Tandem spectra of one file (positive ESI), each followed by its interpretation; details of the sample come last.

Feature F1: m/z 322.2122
98.0600 = 46 C5H8NO+
152.1071 = 37 C9H14NO+
237.1598 = 68 C13H21N2O2+ (loss of C4H7NO)
322.2126 = 100 C17H28N3O3+ (precursor)
Ion C17H28N3O3+, likely [M+H]+ of C17H27N3O3; structure open. Confidence 0.73. RT 152 s.

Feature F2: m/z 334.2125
86.0601 = 100 C4H8NO+
107.0298 = 4
109.9756 = 4
164.1071 = 97 C10H14NO+
199.9502 = 4
249.1600 = 52 C14H21N2O2+ (loss of C4H7NO)
334.2121 = 69 C18H28N3O3+ (precursor)
Ion C18H28N3O3+, likely [M+H]+ of C18H27N3O3; structure open. Confidence 0.82. RT 149 s.

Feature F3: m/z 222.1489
53.9095 = 2
58.0656 = 2 C3H8N+
70.9458 = 2
73.1077 = 2
163.0752 = 2 C10H11O2+ (loss of C3H9N)
176.1433 = 12 C12H18N+ (loss of CH2O2)
204.1382 = 38 C13H18NO+ (loss of H2O)
222.1490 = 100 C13H20NO2+ (precursor)
Ion formula C13H20NO2+; adduct and structure open. Confidence 0.99. RT 134 s.

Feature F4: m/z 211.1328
71.0494 = 12 C4H7O+
79.8892 = 5
86.0477 = 5
95.0491 = 35 C6H7O+
99.0440 = 100 C5H7O2+
109.0648 = 17 C7H9O+
135.0802 = 10 C9H11O+ (loss of C3H8O2)
137.1673 = 6
151.1117 = 11 C10H15O+ (loss of C2H4O2)
153.0912 = 9 C9H13O2+ (loss of C3H6O)
169.1225 = 22 C10H17O2+ (loss of C2H2O)
Ion formula C12H19O3+; adduct and structure open. Confidence 1.00. RT 136 s.

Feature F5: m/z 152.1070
107.0856 = 7 C8H11+ (loss of CH3NO)
124.0759 = 4 C7H10NO+ (loss of C2H4)
124.1120 = 100 C8H14N+ (loss of CO)
134.0963 = 4
152.1069 = 95 C9H14NO+ (precursor)
Ion formula C9H14NO+; adduct and structure open. Confidence 0.99. RT 24 s.

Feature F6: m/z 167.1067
56.9652 = 4
71.0493 = 4 C4H7O+ (loss of C6H8O)
79.0544 = 7 C6H7+ (loss of C4H8O2)
81.0700 = 12 C6H9+ (loss of C4H6O2)
84.9597 = 36
93.0700 = 14 C7H9+ (loss of C3H6O2)
97.0648 = 5 C6H9O+ (loss of C4H6O)
102.9702 = 9
105.0698 = 14 C8H9+ (loss of C2H6O2)
107.0855 = 100 C8H11+ (loss of C2H4O2)
109.0648 = 33 C7H9O+ (loss of C3H6O)
116.0621 = 4
120.9807 = 7
121.1011 = 26 C9H13+ (loss of CH2O2)
123.0804 = 4
125.0959 = 4 C8H13O+ (loss of C2H2O)
127.0752 = 4 C7H11O2+ (loss of C3H4)
131.0854 = 6 C10H11+ (loss of 2 H2O)
134.0184 = 5
135.0265 = 3
149.0419 = 23
149.0961 = 82 C10H13O+ (loss of H2O)
150.0497 = 86
167.1066 = 60 C10H15O2+ (precursor)
Ion formula C10H15O2+; adduct and structure open. Confidence 1.00. RT 164 s.

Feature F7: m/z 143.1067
52.8935 = 6
55.0547 = 22 C4H7+ (loss of C4H8O2)
57.0704 = 12 C4H9+ (loss of C4H6O2)
60.9869 = 7
67.0544 = 10 C5H7+ (loss of C3H8O2)
71.0494 = 100 C4H7O+ (loss of C4H8O)
73.0650 = 19 C4H9O+ (loss of C4H6O)
75.0776 = 6
79.0542 = 13 C6H7+ (loss of C2H8O2)
81.0703 = 7 C6H9+ (loss of C2H6O2)
83.0491 = 12 C5H7O+ (loss of C3H8O)
83.0857 = 17 C6H11+ (loss of C2H4O2)
85.0649 = 53 C5H9O+ (loss of C3H6O)
97.0077 = 31
97.1010 = 23 C7H13+ (loss of CH2O2)
107.0855 = 39 C8H11+ (loss of 2 H2O)
120.0237 = 93
125.0962 = 28 C8H13O+ (loss of H2O)
143.1071 = 15 C8H15O2+ (precursor)
Ion formula C8H15O2+; adduct and structure open. Confidence 1.00. RT 49 s.

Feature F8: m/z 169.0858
63.0011 = 6
71.0494 = 18 C4H7O+ (loss of C5H6O2)
81.0701 = 49 C6H9+ (loss of C3H4O3)
99.0441 = 95 C5H7O2+ (loss of C4H6O)
99.0807 = 6 C6H11O+ (loss of C3H2O2)
108.1160 = 6
109.0649 = 100 C7H9O+ (loss of C2H4O2)
111.0440 = 15 C6H7O2+ (loss of C3H6O)
123.0802 = 40 C8H11O+ (loss of CH2O2)
Ion formula C9H13O3+; adduct and structure open. Confidence 0.99. RT 138 s.
Ranked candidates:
- [(E)-4-hydroxybut-2-enyl] 4-oxopentanoate, CC(=O)CCC(=O)OCC=CCO as [M+H-H2O]+ 0.30
- 2-(3-oxobutyl)cyclopentane-1,3-dione, CC(=O)CCC1C(=O)CCC1=O as [M+H]+ 0.05
- Furfuryl butyrate, CCCC(=O)OCc1ccco1 as [M+H]+ 0.03
- C#CC(C)OC(=O)CCC(C)=O as [M+H]+ (in silico) 0.03
- C#CCCC(=O)OCC=CCO as [M+H]+ (in silico) 0.03
- something else 0.56

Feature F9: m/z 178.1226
58.0655 = 1 C3H8N+
91.0542 = 1 C7H7+ (loss of C4H9NO)
119.0491 = 3 C8H7O+ (loss of C3H9N)
136.0758 = 2 C8H10NO+ (loss of C3H6)
137.0840 = 1 C8H11NO+•
148.0752 = 1 C9H10NO+ (loss of C2H6)
163.0448 = 1
178.1226 = 100 C11H16NO+ (precursor)
Ion formula C11H16NO+; adduct and structure open. Confidence 1.00. RT 148 s.
Ranked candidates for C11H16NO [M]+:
- (2-formylphenyl)methyl-trimethylazanium, C[N+](C)(C)Cc1ccccc1C=O 0.24
- trimethyl(phenacyl)azanium, C[N+](C)(C)CC(=O)c1ccccc1 0.14
- (3-formylphenyl)methyl-trimethylazanium, C[N+](C)(C)Cc1cccc(C=O)c1 0.10
- (4-formylphenyl)methyl-trimethylazanium, C[N+](C)(C)Cc1ccc(C=O)cc1 0.06
- something else 0.46

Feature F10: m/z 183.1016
71.0495 = 5 C4H7O+
81.0700 = 6 C6H9+
93.0704 = 4
95.0491 = 5 C6H7O+ (loss of C4H8O2)
95.0856 = 8 C7H11+ (loss of C3H4O3)
99.0441 = 100 C5H7O2+ (loss of C5H8O)
113.9639 = 10
119.0859 = 4
123.0804 = 23 C8H11O+ (loss of C2H4O2)
125.0595 = 16 C7H9O2+ (loss of C3H6O)
127.0753 = 17 C7H11O2+ (loss of C3H4O)
131.9744 = 6
133.0284 = 5
137.0963 = 12 C9H13O+ (loss of CH2O2)
141.0907 = 6 C8H13O2+ (loss of C2H2O)
155.1065 = 17 C9H15O2+ (loss of CO)
165.0911 = 17 C10H13O2+ (loss of H2O)
183.1015 = 49 C10H15O3+ (precursor)
Ion formula C10H15O3+; adduct and structure open. Confidence 1.00. RT 79 s.

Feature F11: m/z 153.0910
65.0390 = 15 C5H5+ (loss of C4H8O2)
70.9422 = 7
79.0545 = 7 C6H7+ (loss of C3H6O2)
88.9524 = 4
91.0542 = 7 C7H7+ (loss of C2H6O2)
93.0336 = 13 C6H5O+ (loss of C3H8O)
93.0699 = 64 C7H9+ (loss of C2H4O2)
95.0493 = 8 C6H7O+ (loss of C3H6O)
107.0855 = 12 C8H11+ (loss of CH2O2)
109.0413 = 4
110.0363 = 4
111.0441 = 80 C6H7O2+ (loss of C3H6)
111.0804 = 100 C7H11O+ (loss of C2H2O)
111.9686 = 7
118.0457 = 4
125.0597 = 41 C7H9O2+ (loss of C2H4)
129.9783 = 5
135.0803 = 8 C9H11O+ (loss of H2O)
137.0497 = 3
153.0908 = 23 C9H13O2+ (precursor)
Ion formula C9H13O2+; adduct and structure open. Confidence 1.00. RT 141 s.

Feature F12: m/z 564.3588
87.0441 = 9 C4H7O2+
89.0597 = 100 C4H9O2+ (piece *CCOCCO)
107.0704 = 3
131.0705 = 3 C6H11O3+
133.0858 = 65 C6H13O3+ (piece *CCOCCOCCO)
177.1121 = 16 C8H17O4+ (piece *CCOCCOCCOCCO)
Putatively dodecaethylene glycol (C24H50O13, [M+NH4]+): OCCOCCOCCOCCOCCOCCOCCOCCOCCOCCOCCOCCO. RT 177 s.

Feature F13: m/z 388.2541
87.0440 = 4
89.0597 = 100 C4H9O2+ (piece *CCOCCO)
133.0859 = 52 C6H13O3+ (piece *CCOCCOCCO)
177.1119 = 12 C8H17O4+ (piece *CCOCCOCCOCCO)
371.2278 = 15 C16H35O9+ (loss of NH3)
C16H34O9, seen as [M+NH4]+; assigned to Octaethylene glycol, OCCOCCOCCOCCOCCOCCOCCOCCO. Confidence 0.90. RT 149 s.
Ranked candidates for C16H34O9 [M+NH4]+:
- Octaethylene glycol, OCCOCCOCCOCCOCCOCCOCCOCCO 0.90
- something else 0.10

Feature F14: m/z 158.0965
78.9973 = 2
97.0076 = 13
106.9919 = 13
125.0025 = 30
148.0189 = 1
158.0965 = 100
No annotation. RT 79 s.

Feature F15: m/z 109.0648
53.0391 = 6 C4H5+ (loss of C3H4O)
67.0545 = 13 C5H7+ (loss of C2H2O)
67.9353 = 4
69.0338 = 11 C4H5O+ (loss of C3H4)
79.0544 = 66 C6H7+ (loss of CH2O)
81.0700 = 100 C6H9+ (loss of CO)
109.0648 = 64 C7H9O+ (precursor)
Ion formula C7H9O+; adduct and structure open. Confidence 1.00. RT 137 s.

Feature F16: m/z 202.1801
62.0605 = 18 C2H8NO+
85.0650 = 3 C5H9O+
102.0913 = 52 C5H12NO+
123.1167 = 3 C9H15+ (loss of C2H9NO2)
202.1801 = 100 C11H24NO2+ (precursor)
Neutral formula C11H23NO2 ([M+H]+); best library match 4-Hydroxy-1-(2-hydroxyethyl)-2,2,6,6-tetramethylpiperidine, SMILES CC1(C)CC(O)CC(C)(C)N1CCO. RT 21 s.

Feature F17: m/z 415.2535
78.8886 = 4
87.0438 = 7 C4H7O2+
89.0597 = 100 C4H9O2+ (piece *CCOCCO)
107.0700 = 4 C4H11O3+ (piece *OCCOCCO)
133.0858 = 54 C6H13O3+ (piece *CCOCCOCCO)
177.1118 = 11 C8H17O4+ (piece *CCOCCOCCOCCO)
203.7828 = 4
209.0881 = 3
248.7360 = 4
271.2817 = 4
377.3021 = 4
C18H38O10, seen as [M+H]+; assigned to Nonaethylene glycol, OCCOCCOCCOCCOCCOCCOCCOCCOCCO. Confidence 0.92. RT 159 s.
Ranked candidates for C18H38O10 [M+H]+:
- Nonaethylene glycol, OCCOCCOCCOCCOCCOCCOCCOCCOCCO 0.92
- something else 0.08

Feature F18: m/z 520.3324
87.0441 = 10 C4H7O2+
89.0597 = 100 C4H9O2+ (piece *CCOCCO)
133.0858 = 57 C6H13O3+ (piece *CCOCCOCCO)
177.1121 = 14 C8H17O4+ (piece *CCOCCOCCOCCO)
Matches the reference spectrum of undecaethylene glycol. Formula C22H46O12, ion [M+NH4]+, structure OCCOCCOCCOCCOCCOCCOCCOCCOCCOCCOCCO. RT 172 s.

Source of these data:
Source given for the study: environmental samples
Mass spectrometer: Q Exactive
Study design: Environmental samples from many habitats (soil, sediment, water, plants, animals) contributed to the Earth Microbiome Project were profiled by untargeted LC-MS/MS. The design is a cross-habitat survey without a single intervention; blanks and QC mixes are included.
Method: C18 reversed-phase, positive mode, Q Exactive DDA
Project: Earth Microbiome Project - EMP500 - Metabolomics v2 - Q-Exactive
